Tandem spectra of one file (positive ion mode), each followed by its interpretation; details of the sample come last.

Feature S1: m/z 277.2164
strong (>30%): 277.216 [C18H29O2+ (precursor)] 93.070 [C7H9+] 79.055 [C6H7+] 81.071 [C6H9+] 67.055 [C5H7+]
medium (5-30%): 107.086 [C8H11+] 91.055 [C7H7+] 95.086 [C7H11+] 55.055 [C4H7+] 135.117 [C10H15+] 105.070 [C8H9+] 71.086 [C5H11+] 121.101 [C9H13+] 69.071 [C5H9+] 99.081 [C6H11O+] 163.112 [C11H15O+] 133.101 [C10H13+] 119.086 [C9H11+] 259.205 [C18H27O+ (loss of H2O)] 161.132 [C12H17+] 151.112 [C10H15O+] 147.117 [C11H15+] 55.019 [C3H3O+] 95.050 [C6H7O+] 149.133 [C11H17+] 109.101 [C8H13+] 83.086 [C6H11+] 111.081 [C7H11O+] 145.101 [C11H13+] 179.143 [C12H19O+ (loss of C6H10O)] 97.065 [C6H9O+] 117.070 [C9H9+] 131.086 [C10H11+] 163.148 [C12H19+]
weak (<5%): 241.195 [C18H25+ (loss of 2 H2O)] 109.065 [C7H9O+]
-> Ion formula C18H29O2+; adduct and structure open. Collision energy 27.5.

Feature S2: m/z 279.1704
strong (>30%): 86.097 [C5H12N+]
medium (5-30%): 149.023 [C8H5O3+] 69.071 [C5H9+] 120.081 [C8H10N+] 166.086 [C9H12NO2+]
weak (<5%): 279.171 [C15H23N2O3+ (precursor)]
-> Ion C15H23N2O3+, likely [M+H]+ of C15H22N2O3; structure open. Likely class: Carboxylic acids and derivatives. Collision energy 27.5.
Ranked candidates for C15H22N2O3 [M+H]+: 17% H-Ile-Phe, CCC(C)C(N)C(=O)NC(Cc1ccccc1)C(=O)O | 6% H-Leu-Phe-OH, CC(C)CC(N)C(=O)NC(Cc1ccccc1)C(=O)O | 77% other

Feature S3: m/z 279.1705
strong (>30%): 86.097 [C5H12N+]
medium (5-30%): 149.023 [C8H5O3+] 69.071 [C5H9+] 120.081 [C8H10N+] 166.086 [C9H12NO2+]
-> Ion C15H23N2O3+, likely [M+H]+ of C15H22N2O3; structure open. Likely class: Carboxylic acids and derivatives. Collision energy 27.5.
Ranked candidates for C15H22N2O3 [M+H]+: 17% H-Ile-Phe, CCC(C)C(N)C(=O)NC(Cc1ccccc1)C(=O)O | 6% H-Leu-Phe-OH, CC(C)CC(N)C(=O)NC(Cc1ccccc1)C(=O)O | 77% other

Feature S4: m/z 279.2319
strong (>30%): 81.071 [C6H9+] 67.055 [C5H7+] 95.086 [C7H11+] 279.232 [C18H31O2+ (precursor)] 109.102 [C8H13+]
medium (5-30%): 123.117 [C9H15+] 149.023 79.055 [C6H7+] 93.070 [C7H9+] 137.133 [C10H17+] 69.071 [C5H9+] 55.055 [C4H7+] 107.086 [C8H11+] 121.101 [C9H13+] 83.086 [C6H11+] 261.221 [C18H29O+ (loss of H2O)]
weak (<5%): 91.055 [C7H7+] 57.071 [C4H9+]
-> Ion formula C18H31O2+; adduct and structure open. Likely class: Fatty Acyls. Collision energy 27.5.

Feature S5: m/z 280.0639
strong (>30%): 280.064 [C13H14NO4S+ (precursor)] 163.021 [C9H7OS+] 91.055 [C7H7+] 149.023 [C8H5O3+] 150.027 216.048 [C12H10NOS+ (loss of CH2O2 + H2O)] 82.996 [C4H3S+] 234.058 [C12H12NO2S+ (loss of CH2O2)]
medium (5-30%): 135.026 [C8H7S+] 123.027 [C7H7S+] 58.996 [C2H3S+] 188.053 [C11H10NS+ (loss of C2H4O4)] 155.073 [C11H9N+•] 65.039 [C5H5+] 173.029 [C10H7NS+•] 147.026 [C9H7S+] 130.065 [C9H8N+] 124.022 [C6H6NS+] 171.027 [C11H7S+] 176.071 [C10H10NO2+] 128.062 [C10H8+•] 79.055 [C6H7+] 103.055 [C8H7+] 134.019 [C8H6S+•] 263.037 [C13H11O4S+ (loss of NH3)] 174.037 [C10H8NS+] 152.017 [C7H6NOS+] 156.081 [C11H10N+] 86.990 [C3H3OS+] 183.068 [C12H9NO+•] 129.070 [C10H9+] 57.071 [C4H9+] 184.076 [C12H10NO+ (loss of CH4O3S)] 191.016 [C10H7O2S+ (loss of C3H7NO2)] 115.055 [C9H7+] 97.011 [C5H5S+]
-> Ion C13H14NO4S+, likely [M+H]+ of C13H13NO4S; structure open. Collision energy 27.5.
Ranked candidates for C13H13NO4S [M+H]+: 11% O=C(O)C1CSC(C(=O)O)CC(c2ccccc2)=N1 | 89% other

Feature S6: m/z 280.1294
strong (>30%): 91.055 [C7H7+ benzyl/tropylium] 200.071 [C12H10NO2+ (loss of CH8N2O2)] 120.081 [C8H10N+ phenylalanine immonium] 246.076 175.087 [C10H11N2O+] 87.056 [C3H7N2O+] 221.092 [C11H13N2O3+ (piece *C(N)C(=O)NC(Cc1ccccc1)C(=O)O)] 149.023 [C8H5O3+] 150.027 263.103 [C13H15N2O4+ (loss of NH3)] 103.055 [C8H7+] 166.086 [C9H12NO2+ (piece *NC(Cc1ccccc1)C(=O)O)]
medium (5-30%): 182.060 [C12H8NO+ (loss of CH10N2O3)] 172.076 [C11H10NO+] 70.030 234.124 [C12H16N3O2+ (loss of CH2O2)] 131.049 [C9H7O+] 130.065 [C9H8N+] 165.013 245.092 [C13H13N2O3+ (loss of H2O + NH3)] 135.004 157.065 [C11H9O+] 98.976 57.071 62.983 136.076 107.049 [C7H7O+] 217.097 [C12H13N2O2+ (loss of CH5NO2)] 84.082 280.129 [C13H18N3O4+ (precursor)] 147.092 144.081 129.070 70.066 203.082 [C11H11N2O2+ (loss of C2H7NO2)] 116.986
-> [M+H]+ of asparaginyl-phenylalanine (C13H17N3O4); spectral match. NC(=O)CC(N)C(=O)NC(Cc1ccccc1)C(=O)O. (Organic acids and derivatives / Carboxylic acids and derivatives). Collision energy 27.5.

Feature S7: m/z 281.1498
strong (>30%): 136.076 [C8H10NO+ tyrosine immonium]
medium (5-30%): 91.055 [C7H7+ benzyl/tropylium] 119.049 [C8H7O+] 72.082 [C4H10N+ valine immonium] 281.149 [C14H21N2O4+ (precursor)]
-> Putatively Tyrosyl-Valine (C14H20N2O4, [M+H]+): CC(C)C(NC(=O)C(N)Cc1ccc(O)cc1)C(=O)O. Belongs to Organic acids and derivatives > Carboxylic acids and derivatives. Collision energy 27.5.

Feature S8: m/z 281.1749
strong (>30%): 79.055 [C6H7+] 67.055 [C5H7+] 93.070 [C7H9+] 81.071 [C6H9+] 91.055 [C7H7+] 281.174 [C16H25O4+ (precursor)] 105.070 [C8H9+] 147.117 [C11H15+] 95.086 [C7H11+] 83.050 [C5H7O+] 57.034 [C3H5O+] 95.050 [C6H7O+] 171.117 [C13H15+] 55.055 [C4H7+] 119.086 [C9H11+]
medium (5-30%): 69.071 [C5H9+] 129.070 [C10H9+] 107.086 [C8H11+] 207.138 [C13H19O2+ (loss of C3H6O2)] 98.976 161.132 [C12H17+] 189.127 [C13H17O+ (loss of C3H8O3)] 117.070 [C9H9+] 133.101 [C10H13+] 145.101 [C11H13+] 143.086 [C11H11+] 81.034 [C5H5O+] 116.986 277.007 83.086 [C6H11+] 123.081 [C8H11O+] 109.065 [C7H9O+] 109.101 [C8H13+] 258.997 161.096 [C11H13O+] 97.065 [C6H9O+]
-> Ion formula C16H25O4+; adduct and structure open. Collision energy 27.5.

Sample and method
Organism listed for the study: Pinellia ternata
MS platform: Q Exactive
Study: Reference metabolome of Pinellia ternata, several tissues, redundant spectra removed
